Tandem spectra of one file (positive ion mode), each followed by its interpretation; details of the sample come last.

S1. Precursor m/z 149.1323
strong (>30%): 149.1324 [C11H17+ (precursor)] 121.1010 [C9H13+ (C2H4 lost)] 107.0856 [C8H11+ (C3H6 lost)] 93.0704 [C7H9+ (C4H8 lost)]
medium (5-30%): 144.9829 131.0856 126.9722 122.0193 121.0289 120.1604 105.0703 [C8H9+ (C3H8 lost)] 91.0547 [C7H7+ (C4H10 lost)] 81.0704 [C6H9+ (C5H8 lost)] 79.0547 [C6H7+ (C5H10 lost)] 67.9355 67.0550 [C5H7+ (C6H10 lost)]
Result: Composition C11H17+; not identified further. Estimated probability 1.00. Retention time: 371 s.

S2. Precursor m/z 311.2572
strong (>30%): 279.2317 [C18H31O2+ (CH4O lost)] 261.2215 [C18H29O+ (CH6O2 lost)] 123.1169 [C9H15+] 121.1014 [C9H13+] 109.1015 [C8H13+] 95.0860 [C7H11+] 81.0705 [C6H9+] 69.0706 [C5H9+] 67.0550 [C5H7+]
medium (5-30%): 311.2578 [C19H35O3+ (precursor)] 173.1327 161.1324 [C12H17+] 149.1321 [C11H17+] 147.1171 [C11H15+] 139.1117 [C9H15O+] 137.1327 [C10H17+] 135.1168 [C10H15+] 133.1013 [C10H13+] 119.0857 [C9H11+] 107.0859 [C8H11+] 97.1018 [C7H13+] 97.0652 [C6H9O+] 93.0705 [C7H9+] 85.0654 [C5H9O+] 83.0862 [C6H11+] 79.0548 [C6H7+] 71.0499 [C4H7O+] 55.0550 [C4H7+]
Result: Composition C19H35O3+; not identified further. Estimated probability 1.00. Retention time: 373 s.

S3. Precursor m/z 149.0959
strong (>30%): 149.0961 [C10H13O+ (precursor)] 131.0858 [C10H11+ (H2O lost)] 121.1011 [C9H13+ (CO lost)] 121.0284 107.0858 [C8H11+ (C2H2O lost)] 93.0703 [C7H9+ (C3H4O lost)] 81.0704 [C6H9+ (C4H4O lost)]
medium (5-30%): 144.9818 138.8926 126.9721 91.0546 [C7H7+ (C3H6O lost)] 79.0547 [C6H7+ (C4H6O lost)] 67.9355 67.0549 [C5H7+ (C5H6O lost)]
Result: Composition C10H13O+; not identified further. Estimated probability 1.00. Retention time: 370 s.

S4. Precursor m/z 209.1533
strong (>30%): 209.1532 [C13H21O2+ (precursor)]
medium (5-30%): 186.9660 162.0551 158.1946 149.1326 [C11H17+ (C2H4O2 lost)] 95.0860 [C7H11+] 81.0705 [C6H9+] 61.9251
Result: Composition C13H21O2+; not identified further. Estimated probability 0.97. Retention time: 373 s.
Possible structures for C13H20O2 [M+H]+ (probability): 3-(4-methylcyclohex-3-en-1-yl)but-3-enyl acetate, C=C(CCOC(C)=O)C1CC=C(C)CC1, p=0.09 | (4-methyl-4-tricyclo[5.2.1.02,6]decanyl) acetate, CC(=O)OC1(C)CC2C3CCC(C3)C2C1, p=0.03 | none of these, p=0.88

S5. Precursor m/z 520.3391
strong (>30%): 184.0733 [C5H15NO4P+] 104.1074 [C5H14NO+]
medium (5-30%): 520.3394 [C26H51NO7P+ (precursor)] 502.3298 [C26H49NO6P+ (H2O lost)] 125.0000 [C2H6O4P+] 86.0969 [C5H12N+] 60.0815 [C3H10N+]
weak (<5%): 485.2115 479.3092
Result: [M+H]+ of LPC 18:2, C26H50NO7P (rule-based lipid annotation). Retention time: 363 s.

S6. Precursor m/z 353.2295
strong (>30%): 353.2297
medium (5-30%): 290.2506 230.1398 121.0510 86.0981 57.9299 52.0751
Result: No annotation. Retention time: 365 s.

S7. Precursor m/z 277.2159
strong (>30%): 277.2159 [C18H29O2+ (precursor)] 135.1168 [C10H15+] 121.1014 [C9H13+] 107.0860 [C8H11+] 93.0703 [C7H9+]
medium (5-30%): 259.2064 [C18H27O+ (H2O lost)] 179.1430 [C12H19O+ (C6H10O lost)] 163.1481 [C12H19+] 161.1326 [C12H17+] 151.1121 [C10H15O+] 149.1325 [C11H17+] 147.1165 [C11H15+] 133.1011 [C10H13+] 119.0856 [C9H11+] 109.1015 [C8H13+] 105.0703 [C8H9+] 99.0807 [C6H11O+] 95.0860 [C7H11+] 91.0545 [C7H7+] 83.0860 [C6H11+] 81.0705 [C6H9+] 79.0548 [C6H7+] 71.0861 [C5H11+] 69.0705 [C5H9+] 67.0549 [C5H7+] 55.0550 [C4H7+]
weak (<5%): 159.1171 [C12H15+] 131.0858 [C10H11+]
Result: Composition C18H29O2+; not identified further. Estimated probability 1.00. Retention time: 389 s.

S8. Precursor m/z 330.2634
strong (>30%): 76.0399 [C2H6NO2+]
medium (5-30%): 312.2539 [C18H34NO3+ (H2O lost)] 279.2314 135.1169 [C10H15+] 123.1170 [C9H15+] 121.1013 [C9H13+] 109.1015 [C8H13+] 97.1018 [C7H13+] 97.0654 [C6H9O+] 95.0865 [C7H11+] 83.0864 [C6H11+] 81.0704 [C6H9+] 69.0705 [C5H9+] 57.0708 [C4H9+]
Result: 3-hydroxyhexadecanoyl glycine, C18H35NO4, [M+H]+, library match (level 2). SMILES CCCCCCCCCCCCCC(O)CC(=O)NCC(=O)O Branching and double-bond position are not determined by this spectrum. Class: Carboxylic acids and derivatives. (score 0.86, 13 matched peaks). Retention time: 386 s.

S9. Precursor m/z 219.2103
strong (>30%): 219.2105 [C16H27+ (precursor)] 149.1324 [C11H17+ (C5H10 lost)] 135.1168 [C10H15+ (C6H12 lost)] 121.1013 [C9H13+ (C7H14 lost)] 107.0858 [C8H11+] 95.0860 [C7H11+] 93.0702 [C7H9+] 81.0704 [C6H9+]
medium (5-30%): 177.1636 [C13H21+ (C3H6 lost)] 163.1481 [C12H19+ (C4H8 lost)] 137.1324 [C10H17+ (C6H10 lost)] 123.1172 [C9H15+ (C7H12 lost)] 109.1017 [C8H13+] 97.1018 [C7H13+] 83.0860 [C6H11+] 79.0549 [C6H7+] 69.0704 [C5H9+] 67.0549 [C5H7+] 57.0706 [C4H9+] 55.0550 [C4H7+]
weak (<5%): 191.1793 [C14H23+ (C2H4 lost)] 173.1326 151.1476 [C11H19+ (C5H8 lost)] 145.1015 144.8897 131.0858 91.0545 [C7H7+] 71.0860 [C5H11+]
Result: Composition C16H27+; not identified further. Estimated probability 0.99. Retention time: 369 s.

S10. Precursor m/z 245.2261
strong (>30%): 245.2262 [C18H29+ (precursor)]
medium (5-30%): 199.1486 189.1632 [C14H21+ (C4H8 lost)] 175.1476 [C13H19+ (C5H10 lost)] 163.1476 [C12H19+ (C6H10 lost)] 161.1326 [C12H17+ (C6H12 lost)] 149.1325 [C11H17+ (C7H12 lost)] 147.1170 [C11H15+ (C7H14 lost)] 135.1171 [C10H15+] 133.1012 [C10H13+] 121.1013 [C9H13+] 119.0854 [C9H11+] 109.1015 [C8H13+] 107.0859 [C8H11+] 105.0703 [C8H9+] 95.0860 [C7H11+] 93.0703 [C7H9+] 91.0548 [C7H7+] 81.0704 [C6H9+] 79.0549 [C6H7+] 71.0861 [C5H11+] 69.0708 [C5H9+] 67.0549 [C5H7+]
weak (<5%): 200.8709 137.1323 [C10H17+] 133.9861 123.1177 [C9H15+] 83.0862 [C6H11+]
Result: Composition C18H29+; not identified further. Estimated probability 1.00. Retention time: 360 s.

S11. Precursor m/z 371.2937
strong (>30%): 371.2946 [C25H39O2+ (precursor)] 161.1322 [C12H17+] 135.1170 [C10H15+] 95.0860 [C7H11+] 81.0704 [C6H9+]
medium (5-30%): 289.2164 [C19H29O2+ (C6H10 lost)] 221.1536 [C14H21O2+] 215.1796 [C16H23+] 211.1498 209.1536 [C13H21O2+] 203.1798 [C15H23+] 189.1630 187.1476 [C14H19+] 185.1324 [C14H17+] 175.1480 [C13H19+] 163.1483 [C12H19+] 159.1171 [C12H15+] 149.1322 [C11H17+] 147.1174 [C11H15+] 133.1011 [C10H13+] 121.1014 [C9H13+] 119.0856 [C9H11+] 115.0756 [C6H11O2+] 109.1016 [C8H13+] 107.0859 [C8H11+] 105.0704 [C8H9+] 93.0703 [C7H9+] 67.0550 [C5H7+]
Result: Composition C25H39O2+; not identified further. Likely class: Steroids and steroid derivatives. Estimated probability 1.00. Retention time: 362 s.

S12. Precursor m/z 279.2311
strong (>30%): 279.2316 [C18H31O2+ (precursor)] 261.2211 [C18H29O+ (H2O lost)] 121.1013 [C9H13+] 109.1015 [C8H13+] 95.0860 [C7H11+] 81.0704 [C6H9+] 67.0549 [C5H7+]
medium (5-30%): 243.2108 [C18H27+ (2 H2O lost)] 161.1324 [C12H17+] 149.1323 [C11H17+] 147.1167 [C11H15+] 145.1013 [C11H13+] 137.1325 [C10H17+] 135.1168 [C10H15+] 133.1012 [C10H13+] 131.0856 [C10H11+] 123.1170 [C9H15+] 119.0856 [C9H11+] 107.0858 [C8H11+] 105.0702 [C8H9+] 97.1016 [C7H13+] 97.0652 [C6H9O+] 93.0704 [C7H9+] 83.0861 [C6H11+] 79.0548 [C6H7+] 71.0499 [C4H7O+] 69.0706 [C5H9+] 55.0550 [C4H7+]
Result: Composition C18H31O2+; not identified further. Likely class: Fatty Acyls. Estimated probability 1.00. Retention time: 374 s.

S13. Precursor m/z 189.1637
strong (>30%): 189.1639 [C14H21+ (precursor)] 147.1167 [C11H15+ (C3H6 lost)] 133.1013 [C10H13+ (C4H8 lost)]
medium (5-30%): 161.1327 [C12H17+ (C2H4 lost)] 148.0864 119.0856 [C9H11+ (C5H10 lost)] 109.1014 [C8H13+ (C6H8 lost)] 107.0859 [C8H11+ (C6H10 lost)] 105.0702 [C8H9+ (C6H12 lost)] 95.0860 [C7H11+ (C7H10 lost)] 91.0548 [C7H7+ (C7H14 lost)] 81.0704 [C6H9+]
weak (<5%): 135.0407 84.0395 75.9630 71.9954 55.0552 [C4H7+]
Result: Composition C14H21+; not identified further. Estimated probability 1.00. Retention time: 360 s.

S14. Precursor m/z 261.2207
strong (>30%): 261.2211 [C18H29O+ (precursor)] 121.1012 [C9H13+]
medium (5-30%): 243.2109 [C18H27+ (H2O lost)] 173.1331 [C13H17+ (C5H12O lost)] 163.1476 [C12H19+ (C6H10O lost)] 161.1322 [C12H17+] 159.1169 [C12H15+] 149.1321 [C11H17+] 147.1164 [C11H15+] 145.1015 [C11H13+] 135.1169 [C10H15+] 133.1014 [C10H13+] 131.0856 [C10H11+] 119.0854 [C9H11+] 109.1014 [C8H13+] 107.0858 [C8H11+] 105.0702 [C8H9+] 95.0859 [C7H11+] 93.0704 [C7H9+] 91.0546 [C7H7+] 81.0704 [C6H9+] 79.0549 [C6H7+] 69.0704 [C5H9+] 67.0548 [C5H7+]
weak (<5%): 187.1483 [C14H19+ (C4H10O lost)] 123.1169 [C9H15+] 109.0650 [C7H9O+] 55.0550 [C4H7+]
Result: Composition C18H29O+; not identified further. Likely class: Fatty Acyls. Estimated probability 1.00. Retention time: 372 s.

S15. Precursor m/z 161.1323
strong (>30%): 161.1324 [C12H17+ (precursor)] 133.1012 [C10H13+ (C2H4 lost)] 119.0857 [C9H11+ (C3H6 lost)] 105.0703 [C8H9+ (C4H8 lost)]
medium (5-30%): 129.9791 111.9686 93.0707 [C7H9+ (C5H8 lost)] 91.0548 [C7H7+ (C5H10 lost)] 81.0705 [C6H9+ (C6H8 lost)]
weak (<5%): 121.0324 95.0864 [C7H11+ (C5H6 lost)] 91.1227 62.9384
Result: Composition C12H17+; not identified further. Estimated probability 1.00. Retention time: 387 s.

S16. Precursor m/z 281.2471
strong (>30%): 263.2363 245.2261 [C18H29+ (2 H2O lost)] 221.2253 161.1322 147.1170 [C11H15+] 135.1169 [C10H15+] 133.1013 [C10H13+] 123.1171 [C9H15+] 121.1014 [C9H13+] 119.0860 [C9H11+] 111.1173 [C8H15+] 109.1016 [C8H13+] 107.0859 [C8H11+] 97.1016 [C7H13+] 95.0861 [C7H11+] 83.0861 [C6H11+] 81.0704 [C6H9+] 69.0706 [C5H9+] 67.0550 [C5H7+] 57.0707 [C4H9+] 55.0550 [C4H7+]
medium (5-30%): 281.2475 [C18H33O2+ (precursor)] 175.1480 163.1481 [C12H19+] 149.1326 [C11H17+] 105.0701 [C8H9+] 93.0704 [C7H9+] 71.0862 [C5H11+]
Result: Composition C18H33O2+; not identified further. Likely class: Fatty Acyls. Estimated probability 1.00. Retention time: 389 s.

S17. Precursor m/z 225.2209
strong (>30%): 99.0809 [C6H11O+] 95.0860 [C7H11+] 81.0704 [C6H9+] 71.0862 [C5H11+]
medium (5-30%): 225.2213 [C15H29O+ (precursor)] 207.2114 [C15H27+ (H2O lost)] 141.1275 [C9H17O+ (C6H12 lost)] 137.1326 [C10H17+ (C5H12O lost)] 127.1117 [C8H15O+ (C7H14 lost)] 126.0551 123.1170 [C9H15+] 113.0964 [C7H13O+] 109.1015 [C8H13+] 97.1017 [C7H13+] 85.1018 [C6H13+] 85.0653 [C5H9O+] 83.0860 [C6H11+] 69.0705 [C5H9+] 67.0550 [C5H7+] 57.0706 [C4H9+] 55.0551 [C4H7+]
weak (<5%): 108.0727 101.0596 74.0713 73.0197 57.0342
Result: Composition C15H29O+; not identified further. Estimated probability 1.00. Retention time: 384 s.

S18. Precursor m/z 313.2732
strong (>30%): 263.2369 [C18H31O+ (CH6O2 lost)] 245.2260 [C18H29+ (CH8O3 lost)] 149.1328 [C11H17+] 147.1169 [C11H15+] 135.1169 [C10H15+] 123.1170 [C9H15+] 121.1014 [C9H13+] 111.1171 [C8H15+] 109.1015 [C8H13+] 97.1016 [C7H13+] 95.0860 [C7H11+] 83.0861 [C6H11+] 81.0705 [C6H9+] 69.0705 [C5H9+] 67.0550 [C5H7+] 55.0550 [C4H7+]
medium (5-30%): 281.2469 175.1481 163.1481 [C12H19+] 161.1325 [C12H17+] 151.1118 [C10H15O+] 133.1006 [C10H13+] 119.0858 [C9H11+] 111.0808 [C7H11O+] 107.0861 [C8H11+] 93.0704 [C7H9+] 71.0862 [C5H11+] 57.0706 [C4H9+]
Result: Composition C19H37O3+; not identified further. Estimated probability 1.00. Retention time: 360 s.

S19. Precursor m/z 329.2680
strong (>30%): 279.2315 [C18H31O2+ (CH6O2 lost)] 261.2210 95.0859 [C7H11+] 81.0704 [C6H9+]
medium (5-30%): 297.2423 [C18H33O3+ (CH4O lost)] 280.2356 243.2109 161.1323 [C12H17+] 149.1325 [C11H17+] 147.1168 [C11H15+] 139.1118 [C9H15O+] 137.1324 [C10H17+] 135.1167 [C10H15+] 133.1013 [C10H13+] 131.0855 123.1169 [C9H15+] 121.1013 [C9H13+] 119.0855 [C9H11+] 109.1015 [C8H13+] 107.0859 [C8H11+] 97.1015 [C7H13+] 93.0703 [C7H9+] 85.0653 83.0861 [C6H11+] 79.0546 [C6H7+] 71.0498 69.0705 [C5H9+] 67.0549 [C5H7+]
Result: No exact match. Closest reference: FA 18:1;O methyl ester ([M+H-H2O]+ 295.2632), shifted by +34.0055 (+H2O2). That gives C19H37O4+. The link is tentative. Retention time: 374 s.

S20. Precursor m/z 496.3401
strong (>30%): 184.0733 [C5H15NO4P+] 104.1073 [C5H14NO+]
medium (5-30%): 496.3411 [C24H51NO7P+ (precursor)] 478.3310 [C24H49NO6P+ (H2O lost)] 124.9996 [C2H6O4P+] 86.0969 [C5H12N+] 60.0815 [C3H10N+]
weak (<5%): 406.7509 374.7768 313.2752 273.8901 222.1304 175.0276
Result: LPC 16:0, C24H50NO7P, [M+H]+; lysophosphatidylcholine by its class-specific fragments. The spectrum gives chain length, not branching or attachment site. Retention time: 374 s.

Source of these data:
Sample origin: Rattus norvegicus
Instrument: Q Exactive
Preparation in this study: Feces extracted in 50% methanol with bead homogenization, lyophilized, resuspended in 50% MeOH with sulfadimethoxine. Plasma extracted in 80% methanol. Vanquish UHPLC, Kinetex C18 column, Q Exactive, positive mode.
This injection: method: C18 reverse phase, positive mode, Q Exactive; material: feces; strain: Sprague Dawley; latitude and longitude as deposited: 42.06 N, 87.67 W; time: time point 1; treatment: prebiotic diet (GOS and polydextrose); extract: methanol-water methanol-water (1:1)
Study: ONR Primary - Stool and Plasma
Tags: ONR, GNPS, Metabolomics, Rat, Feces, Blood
